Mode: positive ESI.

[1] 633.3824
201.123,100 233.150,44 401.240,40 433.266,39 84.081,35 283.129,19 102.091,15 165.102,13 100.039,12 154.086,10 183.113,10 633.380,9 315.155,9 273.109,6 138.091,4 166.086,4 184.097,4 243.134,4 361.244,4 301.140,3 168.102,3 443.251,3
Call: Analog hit: Desferrioxamine X3 | O=C1CCC(=O)N(O)CCCCCCNC(=O)CCC(=O)N(O)CCCCCNC(=O)CCC(=O)N(O)CCCCCN1 | [M+H]+ | delta +18.0106 | +H2O. 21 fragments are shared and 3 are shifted. That gives C28H53N6O10+. Probably water added: a hydrated form, or a less dehydrated ion of the same compound; the site is not known. The formula is firmer than the structure. tR 213 s.
Peak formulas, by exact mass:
  m/z 84.081 C5H10N+
  m/z 100.039 C4H6NO2+
  m/z 102.091 C5H12NO+
  m/z 138.091 C8H12NO+
  m/z 154.086 C8H12NO2+
  m/z 165.102 C9H13N2O+
  m/z 166.086 C9H12NO2+
  m/z 168.102 C9H14NO2+
  m/z 183.113 C9H15N2O2+
  m/z 184.097 C9H14NO3+
  m/z 201.123 C9H17N2O3+
  m/z 233.150 C10H21N2O4+
  m/z 433.266 C19H37N4O7+
  m/z 633.380 precursor

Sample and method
Species: Streptomyces coelicolor
Instrument: Orbitrap ID-X
Preparation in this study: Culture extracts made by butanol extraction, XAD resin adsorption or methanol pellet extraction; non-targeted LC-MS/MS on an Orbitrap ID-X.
Method: Orbitrap ID-X LC-MS/MS
Extract: butanol
Study: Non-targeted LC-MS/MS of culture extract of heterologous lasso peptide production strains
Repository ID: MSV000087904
